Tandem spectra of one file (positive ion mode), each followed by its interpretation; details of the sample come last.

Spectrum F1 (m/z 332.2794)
332.2795[100] precursor
314.2698[15] C18H36NO3+ loss of H2O
256.2632[15] C16H34NO+ loss of C2H4O3
164.0920[5] C6H14NO4+ loss of C12H24
160.0970[4] C7H14NO3+ loss of C11H24O
152.1044[1]
146.0812[7] C6H12NO3+ loss of C12H26O
102.0917[4] C5H12NO+
100.0760[2] C5H10NO+
95.0859[1] C7H11+
93.0704[1] C7H9+
88.0763[13] C4H10NO+
81.0707[2] C6H9+
71.0863[4] C5H11+
70.0659[7] C4H8N+
67.0552[1] C5H7+
60.0454[9] C2H6NO+
57.0709[4] C4H9+
Interpretation: The ion is C18H38NO4+. Energy setting: 27.5.

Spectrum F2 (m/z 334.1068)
334.1072[100] precursor
319.0838[50] C19H13NO4+•
318.0760[41] C19H12NO4+ loss of CH4
304.0602[29] C18H10NO4+ loss of C2H6
302.0808[9] C19H12NO3+ loss of CH4O
290.0810[27] C18H12NO3+ loss of C2H4O
276.0638[3]
Interpretation: The ion is C20H16NO4+. Energy setting: 27.5.

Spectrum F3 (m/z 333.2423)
333.2427[100] precursor
259.2057[8] C18H27O+ loss of C3H6O2
173.1325[17] C13H17+ loss of C8H16O3
171.1168[6] C13H15+ loss of C8H18O3
159.1168[27] C12H15+ loss of C9H18O3
147.1170[6] C11H15+ loss of C10H18O3
133.1014[92] C10H13+
131.0859[12] C10H11+
119.0857[10] C9H11+
117.0703[15] C9H9+
105.0704[67] C8H9+
95.0862[10] C7H11+
93.0705[12] C7H9+
91.0548[10] C7H7+
81.0705[8] C6H9+
69.0707[10] C5H9+
67.0551[7] C5H7+
57.0345[16] C3H5O+
Interpretation: The ion is C21H33O3+. Energy setting: 27.5.

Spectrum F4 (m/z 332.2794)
332.2790[38] precursor
296.2583[100] C18H34NO2+ loss of 2 H2O
279.2321[71] C18H31O2+ loss of 2 H2O + NH3
200.1645[13] C11H22NO2+ loss of C7H16O2
135.1167[32] C10H15+ loss of C8H23NO4
121.1015[27] C9H13+
109.1015[56] C8H13+
107.0860[34] C8H11+
95.0861[93] C7H11+
93.0706[45] C7H9+
85.1021[15] C6H13+
85.0656[14] C5H9O+
83.0861[27] C6H11+
81.0707[97] C6H9+
71.0864[28] C5H11+
69.0706[33] C5H9+
67.0551[66] C5H7+
57.0708[33] C4H9+
Interpretation: Likely formula C18H37NO4 ([M+H]+, ion C18H38NO4+). Energy setting: 27.5.
Structure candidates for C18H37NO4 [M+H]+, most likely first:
- 10% NC(=O)CCCCCCCC(O)C(O)CCCCCCCCO (in silico)
- 90% not listed

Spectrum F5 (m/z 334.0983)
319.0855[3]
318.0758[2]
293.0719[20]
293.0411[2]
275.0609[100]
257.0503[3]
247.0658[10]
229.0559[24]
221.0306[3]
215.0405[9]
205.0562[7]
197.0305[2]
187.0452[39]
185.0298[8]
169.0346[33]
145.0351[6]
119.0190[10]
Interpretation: No confident match or formula. Energy setting: 27.5.

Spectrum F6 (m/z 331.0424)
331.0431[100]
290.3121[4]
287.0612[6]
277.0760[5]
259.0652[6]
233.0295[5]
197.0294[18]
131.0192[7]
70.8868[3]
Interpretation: Unassigned. Energy setting: 27.5.

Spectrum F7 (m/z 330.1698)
330.1699[67] precursor
299.1280[6] C18H19O4+ loss of CH5N
267.1014[4] C17H15O3+ loss of C2H9NO
239.1064[3] C16H15O2+ loss of C3H9NO2
235.0755[2] C16H11O2+ loss of C3H13NO2
227.1067[2] C15H15O2+ loss of C4H9NO2
207.0808[3]
192.1020[100] C11H14NO2+ from *C1c2cc(O)c(OC)cc2CCN1C
177.0786[3]
175.0754[22] C11H11O2+ loss of C8H13NO2
151.0755[5] C9H11O2+ loss of C10H13NO2
143.0493[18] C10H7O+ loss of C9H17NO3
137.0598[36] C8H9O2+ from *Cc1ccc(OC)c(O)c1
Interpretation: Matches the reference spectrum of Reticuline. Formula C19H23NO4, ion [M+H]+, structure COc1ccc(CC2c3cc(O)c(OC)cc3CCN2C)cc1O. Class: Isoquinolines and derivatives. Energy setting: 27.5.

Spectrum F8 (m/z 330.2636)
330.2638[11] precursor
277.2159[12] C18H29O2+ loss of 2 H2O + NH3
202.1441[12] C10H20NO3+ loss of C8H16O
173.1174[65] C9H17O3+ loss of C9H19NO
172.1333[100] C9H18NO2+ loss of C9H18O2
155.1068[23] C9H15O2+ loss of C9H21NO2
149.0960[6] C10H13O+ loss of C8H23NO3
137.0968[9] C9H13O+ loss of C9H23NO3
121.0651[11] C8H9O+
119.0857[9] C9H11+
109.1016[93] C8H13+
107.0860[11] C8H11+
95.0861[15] C7H11+
93.0705[11] C7H9+
83.0862[12] C6H11+
81.0707[28] C6H9+
67.0551[43] C5H7+
57.0709[20]
Interpretation: The ion is C18H36NO4+. Energy setting: 27.5.

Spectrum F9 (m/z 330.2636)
295.2261[43] C18H31O3+ loss of H2O + NH3
277.2155[50] C18H29O2+ loss of 2 H2O + NH3
189.1121[92] C9H17O4+ loss of C9H19N
171.1019[17] C9H15O3+ loss of C9H21NO
137.0598[17] C8H9O2+ loss of C10H27NO2
135.1170[5] C10H15+ loss of C8H21NO4
135.0803[6] C9H11O+ loss of C9H25NO3
133.1008[6] C10H13+ loss of C8H23NO4
125.0962[100] C8H13O+
107.0857[20] C8H11+
97.1017[99] C7H13+
93.0705[17] C7H9+
83.0863[50] C6H11+
81.0706[20] C6H9+
79.0550[9] C6H7+
69.0707[16] C5H9+
67.0551[19] C5H7+
55.0551[34] C4H7+
Interpretation: Likely formula C18H32O4 ([M+NH4]+, ion C18H36NO4+). Energy setting: 27.5.
Structure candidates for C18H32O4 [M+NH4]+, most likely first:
- 49% 9-[(Z)-non-2-enoxy]-9-oxononanoic acid, CCCCCCC=CCOC(=O)CCCCCCCC(=O)O
- 51% not listed

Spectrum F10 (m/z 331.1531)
331.1539[21] precursor
313.1439[26] C19H21O4+ loss of H2O
287.1277[62] C17H19O4+ loss of C2H4O
255.1012[25] C16H15O3+ loss of C3H8O2
253.1214[22]
253.0854[21] C16H13O3+ loss of C3H10O2
227.1062[45] C15H15O2+ loss of C4H8O3
221.0951[18]
195.0803[30] C14H11O+ loss of C5H12O4
189.0910[31] C12H13O2+ loss of C7H10O3
163.0752[24] C10H11O2+ loss of C9H12O3
157.0647[23] C11H9O+ loss of C8H14O4
151.0753[100] C9H11O2+ loss of C10H12O3
149.0600[17] C9H9O2+ loss of C10H14O3
137.0598[94] C8H9O2+ loss of C11H14O3
129.0699[17] C10H9+
119.0495[21] C8H7O+
91.0548[20] C7H7+
Interpretation: The ion is C19H23O5+. Energy setting: 27.5.

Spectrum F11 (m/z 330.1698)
330.1699[100] precursor
285.1116[8] C17H17O4+ loss of C2H7N
267.1002[2]
253.0852[4] C16H13O3+ loss of C3H11NO
235.0754[3] C16H11O2+ loss of C3H13NO2
207.0810[3]
206.1185[2]
205.1098[9] C12H15NO2+•
191.0705[2]
163.0750[2]
159.0438[4] C10H7O2+ loss of C9H17NO2
145.0649[3] C10H9O+ loss of C9H15NO3
137.0601[2]
121.0652[6] C8H9O+
107.0496[24] C7H7O+
58.0661[67] C3H8N+
Interpretation: Likely formula C19H24NO4 ([M]+, ion C19H24NO4+). Likely class: Isoquinolines and derivatives. Energy setting: 27.5.
Structure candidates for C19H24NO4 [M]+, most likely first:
- 7% COc1c(O)cc2c(c1O)C(Cc1ccc(O)cc1)[N+](C)(C)CC2 (in silico)
- 5% COc1c(O)cc2c(c1O)CC[N+](C)(C)C2Cc1ccc(O)cc1 (in silico)
- 4% COc1cc2c(c(O)c1O)C(Cc1ccc(O)cc1)[N+](C)(C)CC2 (in silico)
- 84% not listed

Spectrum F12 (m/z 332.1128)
332.1127[100] precursor
317.0900[16] C16H15NO6+•
316.0810[9] C16H14NO6+ loss of CH4
314.1006[2]
288.1230[19] C16H18NO4+ loss of CO2
288.0866[9] C15H14NO5+ loss of C2H4O
286.1083[1]
273.1000[30] C15H15NO4+•
272.0917[40] C15H14NO4+ loss of C2H4O2
270.1120[2] C16H16NO3+ loss of CH2O3
258.0771[2] C14H12NO4+ loss of C3H6O2
257.0668[1]
244.0968[5] C14H14NO3+ loss of C3H4O3
229.0734[2]
187.1082[1]
121.0648[2] C8H9O+
86.0972[3] C5H12N+
72.0816[1]
Interpretation: Likely formula C17H17NO6 ([M+H]+, ion C17H18NO6+). Energy setting: 27.5.

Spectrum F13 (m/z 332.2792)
332.2808[21] precursor
314.2685[18] C18H36NO3+ loss of H2O
296.2583[97] C18H34NO2+ loss of 2 H2O
279.2315[87] C18H31O2+ loss of 2 H2O + NH3
200.1651[27] C11H22NO2+ loss of C7H16O2
149.1325[18] C11H17+ loss of C7H21NO4
147.1170[20] C11H15+ loss of C7H23NO4
135.1169[27] C10H15+ loss of C8H23NO4
121.1012[22] C9H13+
109.1015[50] C8H13+
107.0858[26] C8H11+
99.0808[20] C6H11O+
95.0860[100] C7H11+
93.0704[26] C7H9+
83.0863[29] C6H11+
81.0706[95] C6H9+
69.0707[31] C5H9+
67.0551[66] C5H7+
Interpretation: The ion is C18H38NO4+. Energy setting: 27.5.

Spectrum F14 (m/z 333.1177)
171.0652[79] C8H11O4+ loss of C6H10O5
156.0419[5]
150.0089[5]
145.0500[7] C6H9O4+ loss of C8H12O5
139.0390[100] C7H7O3+ loss of C7H14O6
127.0393[9] C6H7O3+
111.0444[26] C6H7O2+
109.0289[4] C6H5O2+
97.0289[13] C5H5O2+
93.0342[2]
87.0448[4] C4H7O2+
86.0324[4]
85.0291[47] C4H5O2+
84.0815[8]
81.0343[5] C5H5O+
69.0343[9] C4H5O+
61.0293[4]
57.0344[4]
Interpretation: Likely formula C14H20O9 ([M+H]+, ion C14H21O9+). Likely class: Organooxygen compounds. Energy setting: 27.5.
Structure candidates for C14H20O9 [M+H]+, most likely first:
- 7% Koaburaside, COc1cc(OC2OC(CO)C(O)C(O)C2O)cc(OC)c1O
- 3% Leonuriside A, COc1cc(O)cc(OC)c1OC1OC(CO)C(O)C(O)C1O
- 90% not listed

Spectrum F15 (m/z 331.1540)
331.1534[21] precursor
313.1433[25] C19H21O4+ loss of H2O
287.1275[56] C17H19O4+ loss of C2H4O
285.1122[19] C17H17O4+ loss of C2H6O
255.1015[26] C16H15O3+ loss of C3H8O2
253.1221[20] C17H17O2+ loss of C2H6O3
253.0858[21] C16H13O3+ loss of C3H10O2
227.1063[38] C15H15O2+ loss of C4H8O3
221.0960[14] C16H13O+ loss of C3H10O4
221.0602[14]
195.0806[29] C14H11O+ loss of C5H12O4
189.0909[33] C12H13O2+ loss of C7H10O3
163.0753[20] C10H11O2+ loss of C9H12O3
151.0753[100] C9H11O2+ loss of C10H12O3
137.0597[87] C8H9O2+ loss of C11H14O3
129.0699[15] C10H9+
119.0493[16] C8H7O+
91.0548[19] C7H7+
Interpretation: The ion is C19H23O5+. Energy setting: 27.5.

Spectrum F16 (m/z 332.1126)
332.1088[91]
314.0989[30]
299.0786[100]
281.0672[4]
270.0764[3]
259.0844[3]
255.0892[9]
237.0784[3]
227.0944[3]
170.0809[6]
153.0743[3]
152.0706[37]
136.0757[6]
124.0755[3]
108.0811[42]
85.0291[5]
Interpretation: Unknown. Energy setting: 27.5.

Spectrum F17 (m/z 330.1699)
330.1684[100] precursor
315.1379[5]
312.0861[14]
299.1284[5] C18H19O4+ loss of CH5N
297.1002[5]
267.1007[3] C17H15O3+ loss of C2H9NO
213.1597[5]
192.1019[58] C11H14NO2+ loss of C8H10O2
185.1652[4]
175.0753[24] C11H11O2+ loss of C8H13NO2
151.0755[6] C9H11O2+ loss of C10H13NO2
143.0493[20] C10H7O+ loss of C9H17NO3
137.0598[31] C8H9O2+ loss of C11H15NO2
123.0442[8]
115.0544[3] C9H7+
86.0971[11]
72.0816[7]
58.0661[7]
Interpretation: [M+H]+ of C19H23NO4. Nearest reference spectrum Reticuline, COc1ccc(CC2c3cc(O)c(OC)cc3CCN2C)cc1O; the fit is partial, so an isomer is as likely. Energy setting: 27.5.

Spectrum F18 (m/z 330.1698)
330.1697[82] precursor
299.1288[5] C18H19O4+ loss of CH5N
267.1011[3] C17H15O3+ loss of C2H9NO
239.1071[3] C16H15O2+ loss of C3H9NO2
192.1019[100] C11H14NO2+ from *C1c2cc(O)c(OC)cc2CCN1C
177.0784[3]
175.0753[26] C11H11O2+ loss of C8H13NO2
151.0756[5] C9H11O2+ loss of C10H13NO2
143.0492[20] C10H7O+ loss of C9H17NO3
137.0597[35] C8H9O2+ from *Cc1ccc(OC)c(O)c1
Interpretation: [M+H]+, C19H23NO4, N1(C)CCc2cc(OC)c(O)cc2C1Cc1ccc(OC)c(O)c1, Reticuline [level 2]. (Organoheterocyclic compounds / Isoquinolines and derivatives). Energy setting: 27.5.

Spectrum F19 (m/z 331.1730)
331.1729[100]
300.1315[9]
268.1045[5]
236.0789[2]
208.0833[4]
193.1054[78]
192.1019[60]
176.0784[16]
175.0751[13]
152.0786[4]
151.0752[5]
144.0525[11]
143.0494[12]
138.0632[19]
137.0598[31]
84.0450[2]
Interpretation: Unknown. Energy setting: 27.5.

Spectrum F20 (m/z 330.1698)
330.1696[69] precursor
299.1281[3] C18H19O4+ loss of CH5N
267.1016[5] C17H15O3+ loss of C2H9NO
239.1066[4] C16H15O2+ loss of C3H9NO2
207.0802[2]
192.1019[100] C11H14NO2+ from *C1c2cc(O)c(OC)cc2CCN1C
177.0785[4]
175.0755[21] C11H11O2+ loss of C8H13NO2
151.0759[7] C9H11O2+ loss of C10H13NO2
143.0493[17] C10H7O+ loss of C9H17NO3
137.0598[37] C8H9O2+ from *Cc1ccc(OC)c(O)c1
Interpretation: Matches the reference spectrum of Reticuline. Formula C19H23NO4, ion [M+H]+, structure c1(O)cc(CC2c3cc(O)c(OC)cc3CCN2C)ccc1OC. Energy setting: 27.5.

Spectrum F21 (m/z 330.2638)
330.2621[16] precursor
295.2274[27] C18H31O3+ loss of H2O + NH3
277.2163[39] C18H29O2+ loss of 2 H2O + NH3
173.1175[100] C9H17O3+ loss of C9H19NO
155.1067[34] C9H15O2+ loss of C9H21NO2
121.1013[17] C9H13+
119.0856[18] C9H11+
109.1016[90] C8H13+
107.0859[19] C8H11+
95.0862[24] C7H11+
93.0704[31] C7H9+
91.0548[16] C7H7+
83.0861[30] C6H11+
81.0706[51] C6H9+
79.0550[21] C6H7+
69.0706[20] C5H9+
67.0551[79] C5H7+
55.0552[21] C4H7+
Interpretation: Likely formula C18H32O4 ([M+NH4]+, ion C18H36NO4+). Energy setting: 27.5.

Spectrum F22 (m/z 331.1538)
331.1538[32] precursor
313.1433[22] C19H21O4+ loss of H2O
287.1278[57] C17H19O4+ loss of C2H4O
271.0970[15] C16H15O4+ loss of C3H8O
255.1020[18] C16H15O3+ loss of C3H8O2
253.1223[21] C17H17O2+ loss of C2H6O3
253.0864[20] C16H13O3+ loss of C3H10O2
227.1066[33] C15H15O2+ loss of C4H8O3
221.0597[16]
195.0796[25] C14H11O+ loss of C5H12O4
189.0911[31] C12H13O2+ loss of C7H10O3
163.0756[17] C10H11O2+ loss of C9H12O3
157.0649[18] C11H9O+ loss of C8H14O4
151.0755[100] C9H11O2+ loss of C10H12O3
149.0601[18] C9H9O2+ loss of C10H14O3
137.0598[83] C8H9O2+ loss of C11H14O3
119.0495[16] C8H7O+
91.0546[22] C7H7+
Interpretation: The ion is C19H23O5+. Energy setting: 27.5.

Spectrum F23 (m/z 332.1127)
332.1124[100] precursor
317.0888[10] C16H15NO6+•
316.0804[5]
314.1017[3] C17H16NO5+ loss of H2O
288.1229[9] C16H18NO4+ loss of CO2
288.0864[3] C15H14NO5+ loss of C2H4O
273.0995[60] C15H15NO4+•
272.0916[24] C15H14NO4+ loss of C2H4O2
258.0761[14] C14H12NO4+ loss of C3H6O2
257.0672[2]
244.0963[3] C14H14NO3+ loss of C3H4O3
229.0737[5]
137.0599[5] C8H9O2+ loss of C9H9NO4
121.0648[4] C8H9O+
58.0660[2]
Interpretation: Likely formula C17H17NO6 ([M+H]+, ion C17H18NO6+). Energy setting: 27.5.

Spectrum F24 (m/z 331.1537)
313.1437[25] C19H21O4+ loss of H2O
287.1275[60] C17H19O4+ loss of C2H4O
285.1121[21] C17H17O4+ loss of C2H6O
255.1010[23] C16H15O3+ loss of C3H8O2
253.1223[18] C17H17O2+ loss of C2H6O3
253.0854[22] C16H13O3+ loss of C3H10O2
227.1065[45] C15H15O2+ loss of C4H8O3
207.1016[38] C12H15O3+ loss of C7H8O2
195.0800[27] C14H11O+ loss of C5H12O4
189.0906[41] C12H13O2+ loss of C7H10O3
163.0753[44] C10H11O2+ loss of C9H12O3
161.0597[60] C10H9O2+ loss of C9H14O3
151.0754[100] C9H11O2+ loss of C10H12O3
149.0601[19] C9H9O2+ loss of C10H14O3
137.0598[90] C8H9O2+ loss of C11H14O3
119.0494[19] C8H7O+
107.0497[24] C7H7O+
91.0546[17] C7H7+
Interpretation: The ion is C19H23O5+. Energy setting: 27.5.

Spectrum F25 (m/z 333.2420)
333.2423[100] precursor
259.2054[7] C18H27O+ loss of C3H6O2
173.1325[19] C13H17+ loss of C8H16O3
159.1168[29] C12H15+ loss of C9H18O3
147.1169[6] C11H15+ loss of C10H18O3
133.1013[94] C10H13+
131.0858[12] C10H11+
121.1013[5] C9H13+
119.0858[6] C9H11+
117.0701[11] C9H9+
105.0703[62] C8H9+
95.0859[9] C7H11+
93.0704[10] C7H9+
91.0548[11] C7H7+
81.0706[7] C6H9+
79.0549[6] C6H7+
69.0707[10] C5H9+
57.0345[13] C3H5O+
Interpretation: The ion is C21H33O3+. Energy setting: 27.5.

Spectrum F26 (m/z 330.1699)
330.1684[100] precursor
315.1379[5]
312.0861[14]
299.1284[5] C18H19O4+ loss of CH5N
297.1002[5]
267.1007[3] C17H15O3+ loss of C2H9NO
213.1597[5]
192.1019[58] C11H14NO2+ loss of C8H10O2
185.1652[4]
175.0753[24] C11H11O2+ loss of C8H13NO2
151.0755[6] C9H11O2+ loss of C10H13NO2
143.0493[20] C10H7O+ loss of C9H17NO3
137.0598[31] C8H9O2+ loss of C11H15NO2
123.0442[8]
115.0544[3] C9H7+
86.0971[11]
72.0816[7]
58.0661[7]
Interpretation: Formula C19H23NO4, ion [M+H]+. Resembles Reticuline (COc1ccc(CC2c3cc(O)c(OC)cc3CCN2C)cc1O) but not peak for peak; possibly an isomer. Compound class: Organoheterocyclic compounds > Isoquinolines and derivatives. Energy setting: 27.5.

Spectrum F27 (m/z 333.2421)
333.2426[28] precursor
315.2318[97] C21H31O2+ loss of H2O
297.2213[100] C21H29O+ loss of 2 H2O
279.2105[19] C21H27+ loss of 3 H2O
253.1946[17] C19H25+ loss of C2H8O3
213.1644[15] C16H21+ loss of C5H12O3
197.1325[12]
159.1168[25] C12H15+ loss of C9H18O3
157.1010[13] C12H13+ loss of C9H20O3
147.1167[14] C11H15+ loss of C10H18O3
145.1013[38] C11H13+ loss of C10H20O3
133.1011[18] C10H13+
131.0855[13] C10H11+
119.0857[15] C9H11+
107.0860[20] C8H11+
105.0704[20] C8H9+
95.0861[12] C7H11+
93.0706[20] C7H9+
Interpretation: Likely formula C21H32O3 ([M+H]+, ion C21H33O3+). Energy setting: 27.5.
Structure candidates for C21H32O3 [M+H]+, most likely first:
- 30% Alfaxalone, CC(=O)C1CCC2C3CCC4CC(O)CCC4(C)C3C(=O)CC12C
- 13% CC(=O)C1=CCC2C3CCC4CC(O)C(O)CC4(C)C3CCC12C
- 12% 21-Hydroxypregnenolone, CC12CCC(O)CC1=CCC1C2CCC2(C)C(C(=O)CO)CCC12
- 8% CC(=O)C1CCC2C3CC(O)=C4CC(O)CCC4(C)C3CCC12C
- 37% not listed

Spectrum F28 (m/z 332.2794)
296.2585[100] C18H34NO2+ loss of 2 H2O
279.2319[92] C18H31O2+ loss of 2 H2O + NH3
261.2215[30] C18H29O+ loss of H9NO3
173.1171[29] C9H17O3+ loss of C9H21NO
172.1332[45] C9H18NO2+ loss of C9H20O2
135.1169[27] C10H15+ loss of C8H23NO4
123.1170[31] C9H15+
121.1013[47] C9H13+
109.1015[78] C8H13+
107.0860[40] C8H11+
97.1015[27] C7H13+
95.0860[68] C7H11+
93.0704[39] C7H9+
81.0706[96] C6H9+
71.0864[32] C5H11+
69.0707[40] C5H9+
67.0551[77] C5H7+
57.0708[77] C4H9+
Interpretation: The ion is C18H38NO4+. Energy setting: 27.5.

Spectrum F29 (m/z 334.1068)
334.1072[100] precursor
319.0839[55] C19H13NO4+•
318.0760[49] C19H12NO4+ loss of CH4
318.0389[2]
304.0603[29] C18H10NO4+ loss of C2H6
302.0802[11] C19H12NO3+ loss of CH4O
290.0811[26] C18H12NO3+ loss of C2H4O
276.0663[3] C17H10NO3+ loss of C3H6O
273.0779[1]
Interpretation: The ion is C20H16NO4+. Likely class: Quinolines and derivatives. Energy setting: 27.5.

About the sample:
Organism listed for the study: Coptis chinensis
MS platform: Q Exactive
Project: Reference metabolome of Coptis chinensis, several tissues, redundant spectra removed
